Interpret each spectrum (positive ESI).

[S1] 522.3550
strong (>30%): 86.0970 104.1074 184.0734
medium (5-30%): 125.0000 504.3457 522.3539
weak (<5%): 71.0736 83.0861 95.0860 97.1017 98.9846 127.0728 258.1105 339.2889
LPC 18:1, C26H52NO7P, [M+H]+; lysophosphatidylcholine by its class-specific fragments. RT 14.0 min.
Peak formulas, by exact mass: 86.0970 C5H12N+; 104.1074 C5H14NO+; 125.0000 C2H6O4P+; 184.0734 C5H15NO4P+; 504.3457 C26H51NO6P+; 522.3539 precursor

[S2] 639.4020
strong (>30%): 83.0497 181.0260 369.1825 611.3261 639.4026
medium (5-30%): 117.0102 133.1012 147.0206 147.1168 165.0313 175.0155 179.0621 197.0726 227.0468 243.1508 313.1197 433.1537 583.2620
Level 4: C35H59O8P | [M+H]+. RT 13.1 min.
Peak formulas, by exact mass: 83.0497 C5H7O+; 133.1012 C10H13+; 147.0206 C5H8O3P+; 147.1168 C11H15+; 165.0313 C5H10O4P+; 175.0155 C6H8O4P+; 181.0260 C5H10O5P+; 227.0468 C10H12O4P+; 313.1197 C15H22O5P+; 369.1825 C19H30O5P+; 639.4026 precursor

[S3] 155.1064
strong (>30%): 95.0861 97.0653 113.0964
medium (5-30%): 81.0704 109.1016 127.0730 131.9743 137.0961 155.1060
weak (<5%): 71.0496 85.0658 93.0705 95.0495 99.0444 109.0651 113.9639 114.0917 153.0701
Ion formula C9H15O2+; adduct and structure open. RT 14.1 min.
Peak formulas, by exact mass: 81.0704 C6H9+; 95.0495 C6H7O+; 95.0861 C7H11+; 97.0653 C6H9O+; 109.1016 C8H13+; 113.0964 C7H13O+; 137.0961 C9H13O+; 155.1060 precursor

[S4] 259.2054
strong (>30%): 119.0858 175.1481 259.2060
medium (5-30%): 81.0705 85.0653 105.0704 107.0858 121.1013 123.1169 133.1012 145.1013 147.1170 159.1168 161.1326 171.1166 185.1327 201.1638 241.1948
Ion formula C18H27O+; adduct and structure open. Class: Prenol lipids. RT 13.8 min.
Peak formulas, by exact mass: 81.0705 C6H9+; 85.0653 C5H9O+; 105.0704 C8H9+; 107.0858 C8H11+; 119.0858 C9H11+; 121.1013 C9H13+; 123.1169 C9H15+; 133.1012 C10H13+; 145.1013 C11H13+; 147.1170 C11H15+; 159.1168 C12H15+; 161.1326 C12H17+; 171.1166 C13H15+; 175.1481 C13H19+; 185.1327 C14H17+; 201.1638 C15H21+; 241.1948 C18H25+; 259.2060 precursor

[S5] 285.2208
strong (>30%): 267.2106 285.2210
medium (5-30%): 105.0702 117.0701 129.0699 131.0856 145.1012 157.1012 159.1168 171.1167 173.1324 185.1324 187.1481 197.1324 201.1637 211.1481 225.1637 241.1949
Ion formula C20H29O+; adduct and structure open. Class: Fatty Acyls. RT 13.4 min.
Peak formulas, by exact mass: 105.0702 C8H9+; 117.0701 C9H9+; 129.0699 C10H9+; 131.0856 C10H11+; 145.1012 C11H13+; 157.1012 C12H13+; 159.1168 C12H15+; 171.1167 C13H15+; 173.1324 C13H17+; 185.1324 C14H17+; 187.1481 C14H19+; 197.1324 C15H17+; 201.1637 C15H21+; 211.1481 C16H19+; 225.1637 C17H21+; 241.1949 C18H25+; 267.2106 C20H27+; 285.2210 precursor

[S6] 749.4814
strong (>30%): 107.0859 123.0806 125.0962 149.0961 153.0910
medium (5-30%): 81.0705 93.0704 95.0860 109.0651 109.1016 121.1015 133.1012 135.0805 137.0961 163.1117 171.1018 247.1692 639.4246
Ion formula C42H69O11+; adduct and structure open. RT 13.4 min.
Peak formulas, by exact mass: 81.0705 C6H9+; 93.0704 C7H9+; 95.0860 C7H11+; 107.0859 C8H11+; 109.0651 C7H9O+; 109.1016 C8H13+; 121.1015 C9H13+; 123.0806 C8H11O+; 125.0962 C8H13O+; 133.1012 C10H13+; 135.0805 C9H11O+; 137.0961 C9H13O+; 149.0961 C10H13O+; 153.0910 C9H13O2+; 163.1117 C11H15O+; 171.1018 C9H15O3+; 247.1692 C16H23O2+

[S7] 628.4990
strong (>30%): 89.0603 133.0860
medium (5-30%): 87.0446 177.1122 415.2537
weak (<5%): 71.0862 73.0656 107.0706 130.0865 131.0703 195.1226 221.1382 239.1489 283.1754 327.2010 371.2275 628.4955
C32H70NO10+; most likely C32H66O10 as [M+NH4]+. No structure assigned. RT 14.1 min.
Peak formulas, by exact mass: 87.0446 C4H7O2+; 89.0603 C4H9O2+; 133.0860 C6H13O3+; 177.1122 C8H17O4+; 221.1382 C10H21O5+; 415.2537 C18H39O10+; 628.4955 precursor
Ranked candidates for C32H66O10 [M+NH4]+: CCCCCCCCCCCCCCOCCOCCOCCOCCOCCOCCOCCOCCOCCO 0.50; not listed 0.50

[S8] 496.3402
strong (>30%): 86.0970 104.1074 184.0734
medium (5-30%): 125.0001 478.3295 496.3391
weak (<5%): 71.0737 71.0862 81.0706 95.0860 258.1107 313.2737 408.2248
lysophosphatidylcholine; LPC 16:0; C24H50NO7P; [M+H]+. RT 13.5 min.
Peak formulas, by exact mass: 86.0970 C5H12N+; 104.1074 C5H14NO+; 125.0001 C2H6O4P+; 184.0734 C5H15NO4P+; 478.3295 C24H49NO6P+; 496.3391 precursor

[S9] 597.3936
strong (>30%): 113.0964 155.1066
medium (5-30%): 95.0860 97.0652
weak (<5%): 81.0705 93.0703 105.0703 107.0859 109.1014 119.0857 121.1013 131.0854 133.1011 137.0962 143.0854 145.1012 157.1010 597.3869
Ion C40H53O4+; neutral C40H52O4, RDBE 15; structure open. RT 14.4 min.
Peak formulas, by exact mass: 95.0860 C7H11+; 97.0652 C6H9O+; 113.0964 C7H13O+; 155.1066 C9H15O2+

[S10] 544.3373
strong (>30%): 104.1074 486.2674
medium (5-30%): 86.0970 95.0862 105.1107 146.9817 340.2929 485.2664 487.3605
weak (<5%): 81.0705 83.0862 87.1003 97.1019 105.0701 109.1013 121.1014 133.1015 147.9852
C26H52NNaO7P+; most likely C26H52NO7P as [M+Na]+. No structure assigned. Class: Glycerophospholipids. RT 13.6 min.
Peak formulas, by exact mass: 81.0705 C6H9+; 86.0970 C5H12N+; 95.0862 C7H11+; 104.1074 C5H14NO+; 121.1014 C9H13+; 146.9817 C2H5NaO4P+; 485.2664 C23H43NaO7P+

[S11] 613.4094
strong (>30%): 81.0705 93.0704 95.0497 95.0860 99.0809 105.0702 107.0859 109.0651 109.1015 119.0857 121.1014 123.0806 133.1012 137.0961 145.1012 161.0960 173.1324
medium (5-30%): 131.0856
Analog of carbenoxolone (CC1(C(=O)O)CCC2(C)CCC3(C)C(=CC(=O)C4C5(C)CCC(OC(=O)CCC(=O)O)C(C)(C)C5CCC43C)C2C1); mass difference +42.0470, +C3H6. Ion C37H57O7+, neutral C37H56O7. The link is tentative. RT 13.3 min.
Peak formulas, by exact mass: 81.0705 C6H9+; 93.0704 C7H9+; 95.0497 C6H7O+; 95.0860 C7H11+; 105.0702 C8H9+; 107.0859 C8H11+; 109.0651 C7H9O+; 109.1015 C8H13+; 119.0857 C9H11+; 121.1014 C9H13+; 123.0806 C8H11O+; 131.0856 C10H11+; 133.1012 C10H13+; 137.0961 C9H13O+; 145.1012 C11H13+; 161.0960 C11H13O+; 173.1324 C13H17+

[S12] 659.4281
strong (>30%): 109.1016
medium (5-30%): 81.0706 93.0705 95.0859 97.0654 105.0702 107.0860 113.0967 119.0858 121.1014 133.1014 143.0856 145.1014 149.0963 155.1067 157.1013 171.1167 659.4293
[M+H]+, C42H58O6, CC(=O)OC1CC(C)(C)C(=C=CC(C)=CC=CC(C)=CC=CC=C(C)C=CC=C(C)C(=O)CC23OC2(C)CC(O)CC3(C)C)C(C)(O)C1, Fucoxanthin [level 2]. (Lipids and lipid-like molecules / Prenol lipids). RT 14.2 min.
Peak formulas, by exact mass: 81.0706 C6H9+; 93.0705 C7H9+; 95.0859 C7H11+; 105.0702 C8H9+; 107.0860 C8H11+; 109.1016 C8H13+; 119.0858 C9H11+; 121.1014 C9H13+; 133.1014 C10H13+; 143.0856 C11H11+; 145.1014 C11H13+; 149.0963 C10H13O+; 157.1013 C12H13+; 171.1167 C13H15+; 659.4293 precursor

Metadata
The study covers: Fungi, Bacteria, Eukaryota
Preparation in this study: Sediment extracts analysed by UHPLC coupled to Q Exactive Orbitrap mass spectrometer.
Study design: Ocean sediments from the Arctic and the Gulf of Maine were profiled by untargeted metabolomics. The runs are single environmental samples with no treatment groups.
Run details: material: ocean sediment; method: UHPLC Q Exactive Orbitrap
Project: Ocean Sediments
Tags: Ocean sediments, marine metabolites
